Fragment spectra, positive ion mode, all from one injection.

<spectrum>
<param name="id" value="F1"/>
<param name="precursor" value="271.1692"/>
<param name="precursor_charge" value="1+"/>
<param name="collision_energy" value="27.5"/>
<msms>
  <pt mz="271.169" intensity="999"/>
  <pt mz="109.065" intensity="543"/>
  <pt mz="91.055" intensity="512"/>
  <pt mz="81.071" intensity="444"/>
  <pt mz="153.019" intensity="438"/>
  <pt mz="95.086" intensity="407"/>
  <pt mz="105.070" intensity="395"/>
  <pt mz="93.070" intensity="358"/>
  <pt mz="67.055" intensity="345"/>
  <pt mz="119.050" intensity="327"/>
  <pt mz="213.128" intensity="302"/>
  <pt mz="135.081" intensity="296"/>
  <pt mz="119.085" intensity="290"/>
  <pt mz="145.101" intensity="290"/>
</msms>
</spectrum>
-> Composition C18H23O2+; not identified further. Confidence 0.99.
Peak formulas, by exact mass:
271.169 = precursor
213.128 = C15H17O+ (C3H6O lost)
145.101 = C11H13+
135.081 = C9H11O+
119.085 = C9H11+
119.050 = C8H7O+
109.065 = C7H9O+
105.070 = C8H9+
95.086 = C7H11+
93.070 = C7H9+
91.055 = C7H7+
81.071 = C6H9+
67.055 = C5H7+
Ranked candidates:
16% 6,11-dimethylhexadeca-3,5,7,9,11,13-hexaene-2,15-dione, CC(=O)C=CC=C(C)C=CC=CC(C)=CC=CC(C)=O as [M+H]+
13% octadeca-3,15-dien-8,10-diyne-2,17-dione, CC(=O)C=CCCCC#CC#CCCCC=CC(C)=O as [M+H]+
4% CC(=O)CCC1(C)C(=O)CCC2(C)c3cocc3CCC12 as [M+H-H2O]+
67% none of these

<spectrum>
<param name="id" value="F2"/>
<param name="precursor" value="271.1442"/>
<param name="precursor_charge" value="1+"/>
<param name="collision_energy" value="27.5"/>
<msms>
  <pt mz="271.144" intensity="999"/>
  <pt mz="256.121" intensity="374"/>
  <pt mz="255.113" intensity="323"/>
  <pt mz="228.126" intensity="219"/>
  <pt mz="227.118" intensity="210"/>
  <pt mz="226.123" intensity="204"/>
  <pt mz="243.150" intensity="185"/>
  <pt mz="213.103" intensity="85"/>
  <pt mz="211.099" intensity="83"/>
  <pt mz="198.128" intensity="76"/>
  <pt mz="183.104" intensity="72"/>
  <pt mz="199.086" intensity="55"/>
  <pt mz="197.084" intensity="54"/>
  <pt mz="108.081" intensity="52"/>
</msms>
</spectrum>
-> Ion C16H19N2O2+, likely [M+H]+ of C16H18N2O2; structure open. Confidence 0.92.
Peak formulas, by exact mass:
271.144 = precursor
256.121 = C15H16N2O2+•
255.113 = C15H15N2O2+ (CH4 lost)
243.150 = C15H19N2O+ (CO lost)
228.126 = C14H16N2O+•
227.118 = C14H15N2O+ (C2H4O lost)
226.123 = C15H16NO+ (CH3NO lost)
213.103 = C13H13N2O+ (C3H6O lost)
211.099 = C14H13NO+•
199.086 = C12H11N2O+ (C4H8O lost)
198.128 = C14H16N+ (C2H3NO2 lost)
197.084 = C13H11NO+•
183.104 = C13H13N+•
108.081 = C7H10N+

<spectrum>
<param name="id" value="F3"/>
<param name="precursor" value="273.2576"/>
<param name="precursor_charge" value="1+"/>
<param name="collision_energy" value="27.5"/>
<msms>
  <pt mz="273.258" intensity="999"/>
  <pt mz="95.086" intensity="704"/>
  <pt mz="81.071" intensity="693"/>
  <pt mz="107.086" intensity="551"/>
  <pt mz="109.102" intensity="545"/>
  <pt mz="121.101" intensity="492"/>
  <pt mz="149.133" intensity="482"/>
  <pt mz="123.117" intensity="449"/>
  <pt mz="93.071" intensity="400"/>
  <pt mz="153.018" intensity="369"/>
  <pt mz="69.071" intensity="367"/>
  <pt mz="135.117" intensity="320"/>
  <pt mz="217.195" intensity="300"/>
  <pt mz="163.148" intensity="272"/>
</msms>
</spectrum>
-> Composition C20H33+; not identified further. Confidence 1.00.
Peak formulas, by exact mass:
273.258 = precursor
217.195 = C16H25+ (C4H8 lost)
163.148 = C12H19+
149.133 = C11H17+
135.117 = C10H15+
123.117 = C9H15+
121.101 = C9H13+
109.102 = C8H13+
107.086 = C8H11+
95.086 = C7H11+
93.071 = C7H9+
81.071 = C6H9+
69.071 = C5H9+

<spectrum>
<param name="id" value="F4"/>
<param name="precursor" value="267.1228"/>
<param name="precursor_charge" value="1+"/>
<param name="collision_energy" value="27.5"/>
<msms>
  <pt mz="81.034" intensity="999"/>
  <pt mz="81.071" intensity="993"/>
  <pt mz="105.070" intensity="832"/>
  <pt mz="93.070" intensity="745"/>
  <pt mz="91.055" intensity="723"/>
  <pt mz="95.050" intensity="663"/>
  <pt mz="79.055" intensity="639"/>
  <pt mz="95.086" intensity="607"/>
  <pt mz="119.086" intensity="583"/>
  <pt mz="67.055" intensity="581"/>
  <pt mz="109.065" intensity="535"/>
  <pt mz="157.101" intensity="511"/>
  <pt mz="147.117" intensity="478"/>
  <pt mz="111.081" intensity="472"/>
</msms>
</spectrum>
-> Ion C14H19O5+, likely [M+H]+ of C14H18O5; structure open. Confidence 0.94.
Peak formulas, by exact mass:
157.101 = C12H13+
147.117 = C11H15+
119.086 = C9H11+
111.081 = C7H11O+
109.065 = C7H9O+
105.070 = C8H9+
95.086 = C7H11+
95.050 = C6H7O+
93.070 = C7H9+
91.055 = C7H7+
81.071 = C6H9+
81.034 = C5H5O+
79.055 = C6H7+
67.055 = C5H7+

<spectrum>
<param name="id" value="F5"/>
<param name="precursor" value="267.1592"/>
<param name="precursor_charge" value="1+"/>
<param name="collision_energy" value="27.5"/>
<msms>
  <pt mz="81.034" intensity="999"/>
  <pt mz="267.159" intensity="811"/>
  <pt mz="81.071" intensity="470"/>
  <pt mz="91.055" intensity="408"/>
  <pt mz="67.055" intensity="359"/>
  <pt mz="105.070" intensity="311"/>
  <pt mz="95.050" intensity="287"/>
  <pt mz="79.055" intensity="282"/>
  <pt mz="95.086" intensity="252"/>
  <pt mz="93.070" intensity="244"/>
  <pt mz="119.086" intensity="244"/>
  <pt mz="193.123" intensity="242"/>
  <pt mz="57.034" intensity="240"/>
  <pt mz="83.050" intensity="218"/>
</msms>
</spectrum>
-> Level 3: related to the [M+H]+ ion of Jasmonic acid, CCC=CCC1C(=O)CCC1CC(=O)O, with +C3H4O (+56.0262 Da). Formula C15H22O4, [M+H]+. The scaffold is a hypothesis.
Peak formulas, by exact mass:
267.159 = precursor
119.086 = C9H11+
105.070 = C8H9+
95.086 = C7H11+
95.050 = C6H7O+
93.070 = C7H9+
91.055 = C7H7+
83.050 = C5H7O+
81.071 = C6H9+
81.034 = C5H5O+
79.055 = C6H7+
67.055 = C5H7+
57.034 = C3H5O+

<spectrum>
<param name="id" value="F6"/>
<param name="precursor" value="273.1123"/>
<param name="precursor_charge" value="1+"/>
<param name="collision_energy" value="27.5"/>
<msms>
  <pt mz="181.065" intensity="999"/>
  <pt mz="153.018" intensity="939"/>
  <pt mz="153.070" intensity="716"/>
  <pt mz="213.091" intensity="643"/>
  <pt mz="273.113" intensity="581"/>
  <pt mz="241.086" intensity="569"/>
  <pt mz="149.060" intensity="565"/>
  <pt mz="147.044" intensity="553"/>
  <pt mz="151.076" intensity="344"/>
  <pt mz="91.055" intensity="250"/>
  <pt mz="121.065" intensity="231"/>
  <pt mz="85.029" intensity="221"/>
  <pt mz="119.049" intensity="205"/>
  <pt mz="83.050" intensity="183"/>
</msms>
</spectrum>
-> Level 4: C16H17O4+.
Peak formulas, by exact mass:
273.113 = precursor
241.086 = C15H13O3+ (CH4O lost)
213.091 = C14H13O2+ (C2H4O2 lost)
181.065 = C13H9O+ (C3H8O3 lost)
153.070 = C12H9+
153.018 = C7H5O4+
151.076 = C9H11O2+
149.060 = C9H9O2+
147.044 = C9H7O2+
121.065 = C8H9O+
119.049 = C8H7O+
91.055 = C7H7+
85.029 = C4H5O2+
83.050 = C5H7O+

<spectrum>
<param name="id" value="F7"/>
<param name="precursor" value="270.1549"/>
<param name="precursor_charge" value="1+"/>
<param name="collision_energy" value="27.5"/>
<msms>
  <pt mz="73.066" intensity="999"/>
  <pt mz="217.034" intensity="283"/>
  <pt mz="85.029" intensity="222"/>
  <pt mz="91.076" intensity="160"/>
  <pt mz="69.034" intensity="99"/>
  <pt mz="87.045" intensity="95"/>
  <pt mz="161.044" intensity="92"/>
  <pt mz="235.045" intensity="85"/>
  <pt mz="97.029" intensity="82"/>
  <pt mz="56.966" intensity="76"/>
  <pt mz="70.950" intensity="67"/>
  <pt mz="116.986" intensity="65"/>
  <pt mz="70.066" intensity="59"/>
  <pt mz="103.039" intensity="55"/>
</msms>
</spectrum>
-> Ion C10H24NO7+, likely [M+NH4]+ of C10H20O7; structure open. Confidence 0.97.
Peak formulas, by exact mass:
103.039 = C4H7O3+
97.029 = C5H5O2+
91.076 = C4H11O2+
87.045 = C4H7O2+
85.029 = C4H5O2+
73.066 = C4H9O+
69.034 = C4H5O+

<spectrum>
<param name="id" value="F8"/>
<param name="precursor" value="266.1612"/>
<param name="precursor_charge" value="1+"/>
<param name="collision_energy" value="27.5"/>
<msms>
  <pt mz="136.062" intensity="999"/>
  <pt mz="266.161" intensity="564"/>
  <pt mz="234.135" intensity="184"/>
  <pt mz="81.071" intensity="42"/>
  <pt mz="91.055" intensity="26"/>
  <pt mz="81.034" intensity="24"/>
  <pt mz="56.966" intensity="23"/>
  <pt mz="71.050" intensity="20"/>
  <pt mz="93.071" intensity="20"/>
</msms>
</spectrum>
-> Ion C12H20N5O2+, likely [M+H]+ of C12H19N5O2; structure open. Class: Imidazopyrimidines. Confidence 0.97.
Peak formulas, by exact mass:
266.161 = precursor
234.135 = C11H16N5O+ (CH4O lost)
136.062 = C5H6N5+
81.071 = C6H9+

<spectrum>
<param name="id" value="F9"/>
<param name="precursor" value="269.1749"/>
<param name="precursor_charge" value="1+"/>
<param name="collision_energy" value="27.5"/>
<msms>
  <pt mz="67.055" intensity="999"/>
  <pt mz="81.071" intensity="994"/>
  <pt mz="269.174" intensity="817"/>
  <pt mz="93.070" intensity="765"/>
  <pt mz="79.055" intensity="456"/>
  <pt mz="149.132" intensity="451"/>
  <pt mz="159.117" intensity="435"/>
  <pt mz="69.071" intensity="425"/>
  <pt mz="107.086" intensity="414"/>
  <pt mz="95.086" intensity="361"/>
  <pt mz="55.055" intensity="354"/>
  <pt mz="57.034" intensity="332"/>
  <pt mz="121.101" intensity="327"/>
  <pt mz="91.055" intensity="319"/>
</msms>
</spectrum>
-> Composition C15H25O4+; not identified further. Confidence 1.00.
Peak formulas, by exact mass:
269.174 = precursor
159.117 = C12H15+
149.132 = C11H17+
121.101 = C9H13+
107.086 = C8H11+
95.086 = C7H11+
93.070 = C7H9+
91.055 = C7H7+
81.071 = C6H9+
79.055 = C6H7+
69.071 = C5H9+
67.055 = C5H7+
57.034 = C3H5O+
55.055 = C4H7+

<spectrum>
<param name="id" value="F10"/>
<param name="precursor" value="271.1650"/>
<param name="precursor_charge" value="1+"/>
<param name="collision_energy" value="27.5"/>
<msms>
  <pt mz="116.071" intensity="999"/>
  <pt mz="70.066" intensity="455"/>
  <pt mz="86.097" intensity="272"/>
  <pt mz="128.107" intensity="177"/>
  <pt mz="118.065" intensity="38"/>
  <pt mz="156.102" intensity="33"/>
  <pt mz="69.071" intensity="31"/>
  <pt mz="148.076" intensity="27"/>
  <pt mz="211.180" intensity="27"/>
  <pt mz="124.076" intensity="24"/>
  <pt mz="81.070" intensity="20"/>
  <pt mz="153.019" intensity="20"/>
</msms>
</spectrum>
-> Ion C13H23N2O4+, likely [M+H]+ of C13H22N2O4; structure open. Class: Carboxylic acids and derivatives. Confidence 0.98.
Peak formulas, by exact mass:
128.107 = C7H14NO+
116.071 = C5H10NO2+
86.097 = C5H12N+
70.066 = C4H8N+
Ranked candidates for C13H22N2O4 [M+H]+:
10% CC(=O)NC(CC(C)C)C(=O)N1CCCC1C(=O)O
7% CCC(C)C(NC(C)=O)C(=O)N1CCCC1C(=O)O (in silico)
83% none of these

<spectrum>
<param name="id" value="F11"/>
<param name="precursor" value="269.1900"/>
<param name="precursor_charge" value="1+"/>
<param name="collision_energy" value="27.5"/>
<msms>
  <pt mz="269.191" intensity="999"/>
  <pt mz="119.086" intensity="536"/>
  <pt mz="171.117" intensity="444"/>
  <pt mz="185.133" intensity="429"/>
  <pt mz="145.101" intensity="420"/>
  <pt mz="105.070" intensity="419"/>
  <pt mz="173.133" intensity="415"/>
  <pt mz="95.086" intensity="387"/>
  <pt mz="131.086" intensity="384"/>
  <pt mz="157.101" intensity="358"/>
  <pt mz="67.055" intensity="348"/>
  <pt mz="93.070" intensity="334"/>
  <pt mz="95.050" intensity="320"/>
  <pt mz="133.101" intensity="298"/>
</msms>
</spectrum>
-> Composition C19H25O+; not identified further. Confidence 1.00.
Peak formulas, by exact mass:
269.191 = precursor
185.133 = C14H17+ (C5H8O lost)
173.133 = C13H17+ (C6H8O lost)
171.117 = C13H15+ (C6H10O lost)
157.101 = C12H13+
145.101 = C11H13+
133.101 = C10H13+
131.086 = C10H11+
119.086 = C9H11+
105.070 = C8H9+
95.086 = C7H11+
95.050 = C6H7O+
93.070 = C7H9+
67.055 = C5H7+

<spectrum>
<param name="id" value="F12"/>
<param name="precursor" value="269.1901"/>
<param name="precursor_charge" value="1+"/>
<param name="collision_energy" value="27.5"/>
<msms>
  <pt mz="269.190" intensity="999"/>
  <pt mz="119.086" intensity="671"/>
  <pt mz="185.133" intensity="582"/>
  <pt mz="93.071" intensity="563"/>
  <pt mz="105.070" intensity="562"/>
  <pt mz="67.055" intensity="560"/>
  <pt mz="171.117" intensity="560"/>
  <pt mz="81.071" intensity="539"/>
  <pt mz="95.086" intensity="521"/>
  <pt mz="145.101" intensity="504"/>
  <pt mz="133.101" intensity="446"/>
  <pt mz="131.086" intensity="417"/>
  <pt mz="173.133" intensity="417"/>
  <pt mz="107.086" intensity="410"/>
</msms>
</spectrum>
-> Composition C19H25O+; not identified further. Confidence 1.00.
Peak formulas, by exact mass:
269.190 = precursor
185.133 = C14H17+ (C5H8O lost)
173.133 = C13H17+ (C6H8O lost)
171.117 = C13H15+ (C6H10O lost)
145.101 = C11H13+
133.101 = C10H13+
131.086 = C10H11+
119.086 = C9H11+
107.086 = C8H11+
105.070 = C8H9+
95.086 = C7H11+
93.071 = C7H9+
81.071 = C6H9+
67.055 = C5H7+

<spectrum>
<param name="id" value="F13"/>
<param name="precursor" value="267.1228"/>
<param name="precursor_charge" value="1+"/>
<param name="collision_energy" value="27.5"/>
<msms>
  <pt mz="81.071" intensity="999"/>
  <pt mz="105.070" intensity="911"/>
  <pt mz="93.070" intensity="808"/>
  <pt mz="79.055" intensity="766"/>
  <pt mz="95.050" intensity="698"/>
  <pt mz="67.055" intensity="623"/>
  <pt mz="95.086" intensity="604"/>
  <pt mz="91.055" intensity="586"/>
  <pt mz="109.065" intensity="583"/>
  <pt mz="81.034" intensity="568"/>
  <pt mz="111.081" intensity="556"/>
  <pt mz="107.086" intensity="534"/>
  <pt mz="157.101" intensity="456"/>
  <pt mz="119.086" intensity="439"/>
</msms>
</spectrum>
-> Composition C14H19O5+; not identified further. Confidence 1.00.
Peak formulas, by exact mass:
157.101 = C12H13+
119.086 = C9H11+
111.081 = C7H11O+
109.065 = C7H9O+
107.086 = C8H11+
105.070 = C8H9+
95.086 = C7H11+
95.050 = C6H7O+
93.070 = C7H9+
91.055 = C7H7+
81.071 = C6H9+
81.034 = C5H5O+
79.055 = C6H7+
67.055 = C5H7+

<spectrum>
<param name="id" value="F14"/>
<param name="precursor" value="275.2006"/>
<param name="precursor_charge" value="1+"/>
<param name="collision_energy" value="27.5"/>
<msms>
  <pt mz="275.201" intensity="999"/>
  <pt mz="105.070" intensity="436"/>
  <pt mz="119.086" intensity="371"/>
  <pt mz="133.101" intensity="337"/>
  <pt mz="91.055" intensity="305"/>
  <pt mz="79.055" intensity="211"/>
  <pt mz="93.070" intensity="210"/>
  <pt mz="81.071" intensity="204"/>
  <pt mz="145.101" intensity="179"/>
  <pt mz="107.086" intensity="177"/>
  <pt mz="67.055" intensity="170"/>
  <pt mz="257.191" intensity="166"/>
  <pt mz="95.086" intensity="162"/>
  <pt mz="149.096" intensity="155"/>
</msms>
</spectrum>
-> Composition C18H27O2+; not identified further. Confidence 1.00.
Peak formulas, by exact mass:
275.201 = precursor
257.191 = C18H25O+ (H2O lost)
149.096 = C10H13O+
145.101 = C11H13+
133.101 = C10H13+
119.086 = C9H11+
107.086 = C8H11+
105.070 = C8H9+
95.086 = C7H11+
93.070 = C7H9+
91.055 = C7H7+
81.071 = C6H9+
79.055 = C6H7+
67.055 = C5H7+

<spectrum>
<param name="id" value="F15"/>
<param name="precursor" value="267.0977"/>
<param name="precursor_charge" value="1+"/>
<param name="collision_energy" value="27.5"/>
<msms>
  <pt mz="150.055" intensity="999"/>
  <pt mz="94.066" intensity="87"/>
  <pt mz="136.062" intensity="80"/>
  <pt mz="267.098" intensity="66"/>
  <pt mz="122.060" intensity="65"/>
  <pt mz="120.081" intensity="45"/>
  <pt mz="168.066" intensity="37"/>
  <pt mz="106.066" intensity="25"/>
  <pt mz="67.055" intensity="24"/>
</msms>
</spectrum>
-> Ion C12H15N2O5+, likely [M+H]+ of C12H14N2O5; structure open. Confidence 0.75.
Peak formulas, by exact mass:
267.098 = precursor
150.055 = C8H8NO2+
122.060 = C7H8NO+
120.081 = C8H10N+
94.066 = C6H8N+

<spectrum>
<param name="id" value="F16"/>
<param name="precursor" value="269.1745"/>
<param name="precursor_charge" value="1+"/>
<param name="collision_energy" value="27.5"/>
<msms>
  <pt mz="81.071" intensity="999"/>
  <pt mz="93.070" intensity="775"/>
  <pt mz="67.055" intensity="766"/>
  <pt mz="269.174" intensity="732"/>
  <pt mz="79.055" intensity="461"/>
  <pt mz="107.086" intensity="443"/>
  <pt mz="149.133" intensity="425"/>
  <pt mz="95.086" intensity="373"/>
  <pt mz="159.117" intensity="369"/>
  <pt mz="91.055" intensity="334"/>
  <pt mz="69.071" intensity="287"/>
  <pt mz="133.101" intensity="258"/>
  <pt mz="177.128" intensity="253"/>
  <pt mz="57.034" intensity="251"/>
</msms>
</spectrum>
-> Composition C15H25O4+; not identified further. Confidence 1.00.
Peak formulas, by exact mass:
269.174 = precursor
177.128 = C12H17O+ (C3H8O3 lost)
159.117 = C12H15+
149.133 = C11H17+
133.101 = C10H13+
107.086 = C8H11+
95.086 = C7H11+
93.070 = C7H9+
91.055 = C7H7+
81.071 = C6H9+
79.055 = C6H7+
69.071 = C5H9+
67.055 = C5H7+
57.034 = C3H5O+

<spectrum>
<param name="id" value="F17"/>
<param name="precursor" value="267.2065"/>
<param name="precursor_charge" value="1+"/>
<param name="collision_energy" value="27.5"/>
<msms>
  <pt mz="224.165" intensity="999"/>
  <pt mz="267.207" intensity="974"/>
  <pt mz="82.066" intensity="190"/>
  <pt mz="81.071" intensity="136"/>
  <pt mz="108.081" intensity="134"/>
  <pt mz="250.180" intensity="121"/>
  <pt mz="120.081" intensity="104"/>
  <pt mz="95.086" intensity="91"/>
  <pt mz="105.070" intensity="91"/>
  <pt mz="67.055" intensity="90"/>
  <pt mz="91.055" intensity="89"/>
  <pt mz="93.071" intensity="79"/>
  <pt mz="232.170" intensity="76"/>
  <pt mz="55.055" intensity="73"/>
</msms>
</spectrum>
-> Composition C15H27N2O2+; not identified further. Confidence 0.98.
Peak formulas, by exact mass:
267.207 = precursor
250.180 = C15H24NO2+ (NH3 lost)
232.170 = C15H22NO+ (H2O + NH3 lost)
224.165 = C13H22NO2+ (C2H5N lost)
120.081 = C8H10N+
108.081 = C7H10N+
105.070 = C8H9+
95.086 = C7H11+
93.071 = C7H9+
91.055 = C7H7+
82.066 = C5H8N+
81.071 = C6H9+
67.055 = C5H7+
55.055 = C4H7+

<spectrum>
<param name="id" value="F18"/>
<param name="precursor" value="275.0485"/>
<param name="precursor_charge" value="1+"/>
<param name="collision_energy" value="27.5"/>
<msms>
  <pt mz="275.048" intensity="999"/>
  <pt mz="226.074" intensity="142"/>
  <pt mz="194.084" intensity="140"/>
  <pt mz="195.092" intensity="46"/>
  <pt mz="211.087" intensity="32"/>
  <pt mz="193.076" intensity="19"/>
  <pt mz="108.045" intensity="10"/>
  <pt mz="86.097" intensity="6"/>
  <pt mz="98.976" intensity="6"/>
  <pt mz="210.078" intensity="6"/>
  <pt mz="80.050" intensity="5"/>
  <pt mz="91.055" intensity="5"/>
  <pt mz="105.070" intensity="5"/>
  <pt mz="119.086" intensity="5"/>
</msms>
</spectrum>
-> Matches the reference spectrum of Ensulizole. Formula C13H10N2O3S, ion [M+H]+, structure O=S(=O)(O)c1ccc2[nH]c(-c3ccccc3)nc2c1. (Benzimidazoles). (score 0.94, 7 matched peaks).
Peak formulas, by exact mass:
275.048 = precursor
226.074 = C13H10N2O2+•
211.087 = C13H11N2O+ (O2S lost)
195.092 = C13H11N2+ (piece *c1ccc2[nH]c(-c3ccccc3)nc2c1)
194.084 = C13H10N2+•
193.076 = C13H9N2+ (piece *c1ccc2[nH]c(-c3ccccc3)nc2c1)
108.045 = C6H6NO+

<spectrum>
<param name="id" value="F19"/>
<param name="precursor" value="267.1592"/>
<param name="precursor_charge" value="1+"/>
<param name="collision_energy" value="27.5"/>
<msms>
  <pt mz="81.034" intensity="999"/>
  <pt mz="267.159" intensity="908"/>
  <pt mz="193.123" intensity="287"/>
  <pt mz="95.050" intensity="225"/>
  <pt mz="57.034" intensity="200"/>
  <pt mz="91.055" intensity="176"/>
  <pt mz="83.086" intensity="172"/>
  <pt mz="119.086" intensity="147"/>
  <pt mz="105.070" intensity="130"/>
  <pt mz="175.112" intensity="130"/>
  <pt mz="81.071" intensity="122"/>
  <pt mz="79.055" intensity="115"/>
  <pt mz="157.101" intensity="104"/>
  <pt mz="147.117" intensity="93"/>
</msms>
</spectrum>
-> Composition C15H23O4+; not identified further. Confidence 0.99.
Peak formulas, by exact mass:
267.159 = precursor
193.123 = C12H17O2+ (C3H6O2 lost)
175.112 = C12H15O+ (C3H8O3 lost)
157.101 = C12H13+
147.117 = C11H15+
119.086 = C9H11+
105.070 = C8H9+
95.050 = C6H7O+
91.055 = C7H7+
83.086 = C6H11+
81.071 = C6H9+
81.034 = C5H5O+
79.055 = C6H7+
57.034 = C3H5O+

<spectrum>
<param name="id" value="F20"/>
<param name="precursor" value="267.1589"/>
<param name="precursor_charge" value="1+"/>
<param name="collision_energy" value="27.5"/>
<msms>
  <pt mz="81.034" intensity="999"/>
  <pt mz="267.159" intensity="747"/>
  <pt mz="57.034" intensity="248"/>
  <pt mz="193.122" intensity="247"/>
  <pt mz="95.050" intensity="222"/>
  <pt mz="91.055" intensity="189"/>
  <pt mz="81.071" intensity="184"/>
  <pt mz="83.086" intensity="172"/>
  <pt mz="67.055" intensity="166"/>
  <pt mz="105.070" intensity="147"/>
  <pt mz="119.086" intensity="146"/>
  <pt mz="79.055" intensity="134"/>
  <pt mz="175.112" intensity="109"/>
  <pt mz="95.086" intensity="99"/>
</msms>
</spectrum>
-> Ion C15H23O4+, likely [M+H]+ of C15H22O4; structure open. Confidence 0.75.
Peak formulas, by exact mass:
267.159 = precursor
193.122 = C12H17O2+ (C3H6O2 lost)
175.112 = C12H15O+ (C3H8O3 lost)
119.086 = C9H11+
105.070 = C8H9+
95.086 = C7H11+
95.050 = C6H7O+
91.055 = C7H7+
83.086 = C6H11+
81.071 = C6H9+
81.034 = C5H5O+
79.055 = C6H7+
67.055 = C5H7+
57.034 = C3H5O+
Ranked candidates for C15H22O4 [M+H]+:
14% O=C(CCCCCCCc1ccco1)OCC1CO1 (in silico)
86% none of these

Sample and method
Source given for the study: Causonis japonica
MS platform: Q Exactive
Project: Reference metabolome of Causonis japonica, several tissues, redundant spectra removed
